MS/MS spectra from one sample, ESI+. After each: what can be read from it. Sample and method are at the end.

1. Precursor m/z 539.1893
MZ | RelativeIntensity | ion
539.189 | 100 | C27H32NaO10+ (precursor)
521.347 | 4 | 
277.216 | 6 | 
245.139 | 4 | C12H21O5+
227.127 | 17 | C12H19O4+
189.112 | 8 | C9H17O4+
151.111 | 5 | C10H15O+
133.101 | 4 | 
125.096 | 15 | 
121.101 | 6 | 
119.086 | 4 | C9H11+
109.101 | 7 | C8H13+
107.085 | 9 | C8H11+
105.070 | 4 | C8H9+
97.101 | 10 | C7H13+
95.085 | 7 | C7H11+
95.049 | 4 | C6H7O+
93.070 | 7 | C7H9+
91.054 | 4 | C7H7+
83.086 | 4 | C6H11+
81.070 | 8 | C6H9+
79.054 | 4 | C6H7+
Interpretation: Likely formula C27H32O10 ([M+Na]+, ion C27H32NaO10+). Class: Benzene and substituted derivatives. This ion alone may not settle the call. Retention time: 349 s.

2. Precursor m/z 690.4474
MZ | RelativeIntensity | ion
690.447 | 10 | C39H65NO7P+ (precursor)
467.319 | 3 | 
227.127 | 10 | C12H19O4+
189.113 | 7 | C9H17O4+
184.073 | 100 | C5H15NO4P+
133.101 | 4 | 
125.096 | 11 | 
125.000 | 6 | C2H6O4P+
121.101 | 4 | 
109.101 | 6 | C8H13+
107.085 | 8 | C8H11+
105.070 | 4 | 
97.101 | 7 | C7H13+
97.065 | 4 | 
95.085 | 5 | C7H11+
93.070 | 4 | 
86.097 | 13 | C5H12N+
83.086 | 4 | C6H11+
79.054 | 3 | 
Interpretation: The ion is best explained as C39H65NO7P+. Retention time: 363 s.

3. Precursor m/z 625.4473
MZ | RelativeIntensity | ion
625.447 | 38 | C39H61O6+ (precursor)
437.341 | 100 | C30H45O2+
419.330 | 89 | C30H43O+
265.195 | 28 | C20H25+
223.149 | 27 | C17H19+
199.148 | 70 | C15H19+
173.133 | 48 | C13H17+
171.117 | 31 | C13H15+
159.116 | 31 | C12H15+
157.101 | 29 | C12H13+
155.143 | 43 | C10H19O+
145.101 | 30 | C11H13+
137.133 | 28 | C10H17+
133.101 | 27 | 
121.101 | 28 | 
119.085 | 40 | C9H11+
109.101 | 50 | C8H13+
107.085 | 50 | C8H11+
105.070 | 29 | C8H9+
95.085 | 86 | C7H11+
83.086 | 27 | C6H11+
81.070 | 41 | C6H9+
Interpretation: The ion is C39H61O6+. Retention time: 428 s.

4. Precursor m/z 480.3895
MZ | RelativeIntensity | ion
121.085 | 4 | 
103.075 | 6 | C5H11O2+
103.039 | 12 | C4H7O3+
95.086 | 3 | 
89.060 | 12 | 
87.044 | 100 | C4H7O2+
83.086 | 3 | 
81.070 | 3 | 
Interpretation: Likely formula C25H50O7 ([M+NH4]+, ion C25H54NO7+). Retention time: 454 s.
Structure candidates for C25H50O7 [M+NH4]+, most likely first: CCCCCCCCCCCCCCCOCCOCCOCCOCCOCC(=O)O, p=8%; CCCCCCCCCCCCCCCOC(=O)COCCOCCOCCOCCO (in silico), p=3%; CCCCCCCCCCCCCOCCOCCOCCOCCOCCC(=O)OC, p=3%; CCCCCCCCCCCCCOCCOCCOCCOCCOCCOC(C)=O, p=3%; none of these, p=83%

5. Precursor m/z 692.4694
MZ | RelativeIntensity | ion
692.471 | 100 | C37H67NNaO9+ (precursor)
554.783 | 4 | 
504.367 | 11 | 
455.474 | 4 | 
436.232 | 8 | C21H35NNaO7+
227.128 | 4 | C12H19O4+
224.890 | 3 | 
211.094 | 4 | C9H16NaO4+
210.110 | 32 | C9H17NNaO3+
184.073 | 4 | C10H11NNaO+
170.117 | 7 | C9H16NO2+
153.091 | 5 | C9H13O2+
149.095 | 3 | C10H13O+
135.080 | 4 | 
125.096 | 4 | 
109.101 | 3 | C8H13+
107.086 | 6 | C8H11+
104.994 | 3 | C4H2NaO2+
95.085 | 3 | C7H11+
Interpretation: Likely formula C37H67NO9 ([M+Na]+, ion C37H67NNaO9+). Class: Glycerolipids. Retention time: 475 s.
Structure candidates for C37H67NO9 [M+Na]+, most likely first: CCCCCCCCCCCCCCCC(=O)OCC(COC(=O)CCCCCCCC(N)=O)OC(=O)CCCCCCCC(=O)O (in silico), p=13%; none of these, p=87%

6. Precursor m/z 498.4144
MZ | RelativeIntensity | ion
219.058 | 7 | 
197.117 | 26 | C11H17O3+
179.107 | 94 | C11H15O2+
161.096 | 30 | C11H13O+
155.107 | 13 | C9H15O2+
151.112 | 22 | C10H15O+
141.055 | 28 | C7H9O3+
137.096 | 60 | C9H13O+
135.116 | 11 | C10H15+
133.101 | 57 | 
123.116 | 9 | C9H15+
119.085 | 100 | C9H11+
109.101 | 41 | C8H13+
107.085 | 13 | C8H11+
105.070 | 9 | C8H9+
99.044 | 12 | C5H7O2+
95.085 | 21 | C7H11+
95.049 | 10 | C6H7O+
93.070 | 18 | C7H9+
85.028 | 17 | C4H5O2+
81.070 | 49 | C6H9+
79.054 | 12 | C6H7+
Interpretation: Ion formula probably C29H56NO5+. Retention time: 510 s.

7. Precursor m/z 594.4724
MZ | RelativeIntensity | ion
295.190 | 20 | C17H27O4+
277.180 | 23 | C17H25O3+
259.169 | 10 | C17H23O2+
195.101 | 100 | C11H15O3+
183.101 | 21 | C10H15O3+
177.091 | 15 | C11H13O2+
167.106 | 68 | C10H15O2+
165.090 | 11 | C10H13O2+
153.091 | 26 | C9H13O2+
151.112 | 32 | C10H15O+
149.096 | 28 | C10H13O+
145.101 | 9 | C11H13+
139.111 | 22 | C9H15O+
139.075 | 9 | C8H11O2+
135.081 | 12 | 
133.101 | 16 | 
125.096 | 31 | 
121.101 | 9 | 
111.080 | 9 | C7H11O+
101.060 | 9 | C5H9O2+
93.070 | 9 | C7H9+
81.070 | 10 | C6H9+
Interpretation: Likely formula C35H60O6 ([M+NH4]+, ion C35H64NO6+). Retention time: 515 s.

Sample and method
Study organism: Homo sapiens
Acquired on: Q Exactive
Preparation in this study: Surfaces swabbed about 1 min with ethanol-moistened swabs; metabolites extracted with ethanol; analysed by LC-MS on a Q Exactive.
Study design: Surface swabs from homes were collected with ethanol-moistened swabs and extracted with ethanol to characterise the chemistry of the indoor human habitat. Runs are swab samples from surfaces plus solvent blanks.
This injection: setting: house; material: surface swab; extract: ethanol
Project: Homechem LCMS data
Accession: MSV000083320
